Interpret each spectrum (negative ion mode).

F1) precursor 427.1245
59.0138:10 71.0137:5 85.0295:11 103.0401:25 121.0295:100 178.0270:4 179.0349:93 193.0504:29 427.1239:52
Ion C19H23O11-, likely [M-H]- of C19H24O11; structure open. Collision energy 27.5.
Fragment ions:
- 427.1239: precursor
- 193.0504: C10H9O4-
- 179.0349: C9H7O4-
- 121.0295: C7H5O2-
- 103.0401: C4H7O3-
- 85.0295: C4H5O2-
- 71.0137: C3H3O2-
- 59.0138: C2H3O2-
Ranked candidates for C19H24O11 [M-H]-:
- COC(=O)c1ccc(C(=O)OCC2OC(OC(C)(C)C(=O)O)C(O)C(O)C2O)cc1 (in silico): 12%
- something else: 88%

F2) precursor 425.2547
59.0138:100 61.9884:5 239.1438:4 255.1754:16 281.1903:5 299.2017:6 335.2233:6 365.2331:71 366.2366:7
The ion is C23H37O7-. Collision energy 27.5.
Fragment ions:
- 335.2233: C20H31O4-
- 299.2017: C20H27O2-
- 59.0138: C2H3O2-

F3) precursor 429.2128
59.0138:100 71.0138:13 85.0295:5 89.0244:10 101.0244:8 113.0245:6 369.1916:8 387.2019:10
Ion C21H33O9-, likely [M-H]- of C21H34O9; structure open. Collision energy 27.5.
Fragment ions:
- 113.0245: C5H5O3-
- 101.0244: C4H5O3-
- 89.0244: C3H5O3-
- 85.0295: C4H5O2-
- 71.0138: C3H3O2-
- 59.0138: C2H3O2-

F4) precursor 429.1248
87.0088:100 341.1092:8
The ion is C15H25O14-. Collision energy 27.5.
Fragment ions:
- 341.1092: C12H21O11-
- 87.0088: C3H3O3-

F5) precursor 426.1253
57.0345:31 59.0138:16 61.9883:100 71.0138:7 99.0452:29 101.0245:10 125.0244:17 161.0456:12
Formula only (level 4): ion C15H24NO13-; adduct uncertain. Collision energy 27.5.
Fragment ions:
- 161.0456: C6H9O5-
- 125.0244: C6H5O3-
- 101.0245: C4H5O3-
- 99.0452: C5H7O2-
- 71.0138: C3H3O2-
- 59.0138: C2H3O2-
- 57.0345: C3H5O-

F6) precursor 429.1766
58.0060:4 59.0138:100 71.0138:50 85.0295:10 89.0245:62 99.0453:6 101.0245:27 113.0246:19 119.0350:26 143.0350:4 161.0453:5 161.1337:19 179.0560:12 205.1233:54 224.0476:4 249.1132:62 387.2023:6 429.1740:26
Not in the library, but it fragments like 12:4+3O fatty acyl hexoside (O=C(O)CC1CCC(=O)C1CC=CCCOC1OC(CO)C(O)C(O)C1O) offset by +42.0106 = +C2H2O. Ion C20H29O10-, neutral C20H30O10. Likely change: an acetyl group added. The link is tentative. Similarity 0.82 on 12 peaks. Collision energy 27.5.
Fragment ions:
- 429.1740: precursor
- 249.1132: C14H17O4-
- 205.1233: C13H17O2-
- 161.0453: C6H9O5-
- 143.0350: C6H7O4-
- 119.0350: C4H7O4-
- 113.0246: C5H5O3-
- 101.0245: C4H5O3-
- 99.0453: C5H7O2-
- 89.0245: C3H5O3-
- 85.0295: C4H5O2-
- 71.0138: C3H3O2-
- 59.0138: C2H3O2-

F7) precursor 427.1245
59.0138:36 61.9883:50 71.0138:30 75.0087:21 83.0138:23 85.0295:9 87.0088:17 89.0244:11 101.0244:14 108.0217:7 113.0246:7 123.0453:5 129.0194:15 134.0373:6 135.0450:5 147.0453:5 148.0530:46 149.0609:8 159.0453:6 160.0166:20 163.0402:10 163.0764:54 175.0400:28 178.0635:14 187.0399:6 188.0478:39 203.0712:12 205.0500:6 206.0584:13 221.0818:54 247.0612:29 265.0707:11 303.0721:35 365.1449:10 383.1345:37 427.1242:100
The ion is C19H23O11-. Collision energy 27.5.
Fragment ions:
- 427.1242: precursor
- 303.0721: C12H15O9-
- 247.0612: C13H11O5-
- 221.0818: C12H13O4-
- 206.0584: C11H10O4-•
- 203.0712: C12H11O3-
- 188.0478: C11H8O3-•
- 187.0399: C11H7O3-
- 178.0635: C10H10O3-•
- 175.0400: C10H7O3-
- 163.0764: C10H11O2-
- 163.0402: C9H7O3-
- 159.0453: C10H7O2-
- 149.0609: C9H9O2-
- 148.0530: C9H8O2-•
- 147.0453: C9H7O2-
- 135.0450: C8H7O2-
- 134.0373: C8H6O2-•
- 129.0194: C5H5O4-
- 123.0453: C7H7O2-
- 113.0246: C5H5O3-
- 108.0217: C6H4O2-•
- 101.0244: C4H5O3-
- 89.0244: C3H5O3-
- 87.0088: C3H3O3-
- 85.0295: C4H5O2-
- 83.0138: C4H3O2-
- 75.0087: C2H3O3-
- 71.0138: C3H3O2-
- 59.0138: C2H3O2-

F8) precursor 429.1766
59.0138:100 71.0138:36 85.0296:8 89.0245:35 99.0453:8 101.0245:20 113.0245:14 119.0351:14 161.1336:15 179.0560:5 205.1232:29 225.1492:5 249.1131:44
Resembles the [M-H]- spectrum of 12:4+3O fatty acyl hexoside (O=C(O)CC1CCC(=O)C1CC=CCCOC1OC(CO)C(O)C(O)C1O, m/z 387.1661); the precursor differs by +C2H2O. Likely C20H30O10, observed as [M-H]-. Most simply an acetyl group added, position undetermined. Treat the relationship as a lead only. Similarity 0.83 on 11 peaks. Collision energy 27.5.
Fragment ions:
- 249.1131: C14H17O4-
- 205.1232: C13H17O2-
- 119.0351: C4H7O4-
- 113.0245: C5H5O3-
- 101.0245: C4H5O3-
- 99.0453: C5H7O2-
- 89.0245: C3H5O3-
- 85.0296: C4H5O2-
- 71.0138: C3H3O2-
- 59.0138: C2H3O2-

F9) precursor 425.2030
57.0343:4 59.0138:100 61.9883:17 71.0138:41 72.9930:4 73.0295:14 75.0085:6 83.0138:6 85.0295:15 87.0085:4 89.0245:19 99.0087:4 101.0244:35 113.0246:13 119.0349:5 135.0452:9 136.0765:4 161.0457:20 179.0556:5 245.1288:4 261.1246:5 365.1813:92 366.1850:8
The ion is C18H33O11-. Collision energy 27.5.
Fragment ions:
- 179.0556: C6H11O6-
- 161.0457: C6H9O5-
- 135.0452: C8H7O2-
- 119.0349: C4H7O4-
- 113.0246: C5H5O3-
- 101.0244: C4H5O3-
- 99.0087: C4H3O3-
- 89.0245: C3H5O3-
- 87.0085: C3H3O3-
- 85.0295: C4H5O2-
- 83.0138: C4H3O2-
- 75.0085: C2H3O3-
- 73.0295: C3H5O2-
- 72.9930: C2HO3-
- 71.0138: C3H3O2-
- 59.0138: C2H3O2-
- 57.0343: C3H5O-

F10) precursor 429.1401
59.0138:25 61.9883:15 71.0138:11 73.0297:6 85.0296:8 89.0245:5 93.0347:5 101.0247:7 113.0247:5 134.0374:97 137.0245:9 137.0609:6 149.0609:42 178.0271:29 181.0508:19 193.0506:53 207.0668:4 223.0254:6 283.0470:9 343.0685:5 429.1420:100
The ion is C19H25O11-. Collision energy 27.5.
Fragment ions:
- 429.1420: precursor
- 343.0685: C14H15O10-
- 283.0470: C12H11O8-
- 223.0254: C10H7O6-
- 207.0668: C11H11O4-
- 193.0506: C10H9O4-
- 181.0508: C9H9O4-
- 178.0271: C9H6O4-•
- 149.0609: C9H9O2-
- 137.0609: C8H9O2-
- 137.0245: C7H5O3-
- 134.0374: C8H6O2-•
- 113.0247: C5H5O3-
- 101.0247: C4H5O3-
- 93.0347: C6H5O-
- 89.0245: C3H5O3-
- 85.0296: C4H5O2-
- 73.0297: C3H5O2-
- 71.0138: C3H3O2-
- 59.0138: C2H3O2-

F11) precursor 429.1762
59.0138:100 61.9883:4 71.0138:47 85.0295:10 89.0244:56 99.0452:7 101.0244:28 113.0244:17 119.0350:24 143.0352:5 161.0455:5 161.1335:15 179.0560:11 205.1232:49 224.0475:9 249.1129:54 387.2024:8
Ion C20H29O10-, likely [M-H]- of C20H30O10; structure open. Collision energy 27.5.
Fragment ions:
- 205.1232: C13H17O2-
- 179.0560: C6H11O6-
- 161.1335: C12H17-
- 161.0455: C6H9O5-
- 143.0352: C6H7O4-
- 119.0350: C4H7O4-
- 113.0244: C5H5O3-
- 101.0244: C4H5O3-
- 99.0452: C5H7O2-
- 89.0244: C3H5O3-
- 85.0295: C4H5O2-
- 71.0138: C3H3O2-
- 59.0138: C2H3O2-
Ranked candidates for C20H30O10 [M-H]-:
- CC(C=CC(=O)O)=CC=CCC(OC1OC(CO)C(O)C(O)C1O)C(C)CC(=O)O: 40%
- something else: 60%

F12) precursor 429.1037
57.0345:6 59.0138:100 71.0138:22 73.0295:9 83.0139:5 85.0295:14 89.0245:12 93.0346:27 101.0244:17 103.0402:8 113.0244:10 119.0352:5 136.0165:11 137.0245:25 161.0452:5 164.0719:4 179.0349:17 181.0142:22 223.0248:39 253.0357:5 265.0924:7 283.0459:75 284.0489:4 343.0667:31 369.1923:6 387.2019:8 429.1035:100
Formula only (level 4): C18H22O12, [M-H]-. Collision energy 27.5.
Fragment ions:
- 429.1035: precursor
- 283.0459: C12H11O8-
- 253.0357: C11H9O7-
- 223.0248: C10H7O6-
- 181.0142: C8H5O5-
- 179.0349: C9H7O4-
- 161.0452: C6H9O5-
- 137.0245: C7H5O3-
- 136.0165: C7H4O3-•
- 119.0352: C4H7O4-
- 113.0244: C5H5O3-
- 103.0402: C4H7O3-
- 101.0244: C4H5O3-
- 93.0346: C6H5O-
- 89.0245: C3H5O3-
- 85.0295: C4H5O2-
- 83.0139: C4H3O2-
- 73.0295: C3H5O2-
- 71.0138: C3H3O2-
- 59.0138: C2H3O2-
- 57.0345: C3H5O-

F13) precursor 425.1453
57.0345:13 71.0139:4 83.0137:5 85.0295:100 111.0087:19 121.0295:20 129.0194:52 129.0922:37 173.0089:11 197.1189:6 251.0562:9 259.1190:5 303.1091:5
Ion C20H25O10-, likely [M-H]- of C20H26O10; structure open. Collision energy 27.5.
Fragment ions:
- 303.1091: C13H19O8-
- 259.1190: C12H19O6-
- 251.0562: C12H11O6-
- 197.1189: C11H17O3-
- 173.0089: C6H5O6-
- 129.0922: C7H13O2-
- 129.0194: C5H5O4-
- 121.0295: C7H5O2-
- 111.0087: C5H3O3-
- 85.0295: C4H5O2-
- 83.0137: C4H3O2-
- 71.0139: C3H3O2-
- 57.0345: C3H5O-

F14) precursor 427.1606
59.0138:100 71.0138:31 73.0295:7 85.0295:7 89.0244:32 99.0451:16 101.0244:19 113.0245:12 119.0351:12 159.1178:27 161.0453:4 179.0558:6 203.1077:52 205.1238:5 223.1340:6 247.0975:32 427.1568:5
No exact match. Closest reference: Secologanic acid, C=CC1C(OC2OC(CO)C(O)C(O)C2O)OC=C2C(=O)OC(O)CC21 ([M-H]- 373.1140), shifted by +54.0470 (+C4H6). So [M-H]- of C20H28O10. The scaffold is a hypothesis. Collision energy 27.5.
Fragment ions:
- 247.0975: C14H15O4-
- 203.1077: C13H15O2-
- 179.0558: C6H11O6-
- 161.0453: C6H9O5-
- 119.0351: C4H7O4-
- 113.0245: C5H5O3-
- 101.0244: C4H5O3-
- 99.0451: C5H7O2-
- 89.0244: C3H5O3-
- 85.0295: C4H5O2-
- 73.0295: C3H5O2-
- 71.0138: C3H3O2-
- 59.0138: C2H3O2-

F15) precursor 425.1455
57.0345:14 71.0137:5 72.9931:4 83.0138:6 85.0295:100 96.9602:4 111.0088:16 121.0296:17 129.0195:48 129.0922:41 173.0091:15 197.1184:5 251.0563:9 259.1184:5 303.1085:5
Ion C20H25O10-, likely [M-H]- of C20H26O10; structure open. Collision energy 27.5.
Fragment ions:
- 303.1085: C13H19O8-
- 251.0563: C12H11O6-
- 197.1184: C11H17O3-
- 173.0091: C6H5O6-
- 129.0922: C7H13O2-
- 129.0195: C5H5O4-
- 121.0296: C7H5O2-
- 111.0088: C5H3O3-
- 85.0295: C4H5O2-
- 83.0138: C4H3O2-
- 72.9931: C2HO3-
- 71.0137: C3H3O2-
- 57.0345: C3H5O-

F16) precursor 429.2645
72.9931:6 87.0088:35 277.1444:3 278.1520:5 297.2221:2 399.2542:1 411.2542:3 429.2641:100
Ion C26H37O5-, likely [M-H]- of C26H38O5; structure open. Collision energy 27.5.
Fragment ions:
- 429.2641: precursor
- 411.2542: C26H35O4-
- 399.2542: C25H35O4-
- 277.1444: C16H21O4-
- 87.0088: C3H3O3-
- 72.9931: C2HO3-

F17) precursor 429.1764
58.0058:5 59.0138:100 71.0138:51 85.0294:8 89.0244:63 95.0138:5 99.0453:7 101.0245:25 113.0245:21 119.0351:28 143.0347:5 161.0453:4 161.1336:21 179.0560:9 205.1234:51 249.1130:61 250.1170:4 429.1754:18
Ion C20H29O10-, likely [M-H]- of C20H30O10; structure open. Collision energy 27.5.
Fragment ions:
- 429.1754: precursor
- 249.1130: C14H17O4-
- 205.1234: C13H17O2-
- 179.0560: C6H11O6-
- 161.1336: C12H17-
- 161.0453: C6H9O5-
- 143.0347: C6H7O4-
- 119.0351: C4H7O4-
- 113.0245: C5H5O3-
- 101.0245: C4H5O3-
- 99.0453: C5H7O2-
- 95.0138: C5H3O2-
- 89.0244: C3H5O3-
- 85.0294: C4H5O2-
- 71.0138: C3H3O2-
- 59.0138: C2H3O2-
Ranked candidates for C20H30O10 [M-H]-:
- CC(C=CC(=O)O)=CC=CCC(OC1OC(CO)C(O)C(O)C1O)C(C)CC(=O)O: 40%
- something else: 60%

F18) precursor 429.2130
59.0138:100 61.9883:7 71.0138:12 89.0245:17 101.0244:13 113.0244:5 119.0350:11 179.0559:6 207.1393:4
The ion is C21H33O9-. Collision energy 27.5.
Fragment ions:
- 207.1393: C13H19O2-
- 179.0559: C6H11O6-
- 119.0350: C4H7O4-
- 113.0244: C5H5O3-
- 101.0244: C4H5O3-
- 89.0245: C3H5O3-
- 71.0138: C3H3O2-
- 59.0138: C2H3O2-

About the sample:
Study organism: Melia azedarach
Mass spectrometer: Q Exactive
Data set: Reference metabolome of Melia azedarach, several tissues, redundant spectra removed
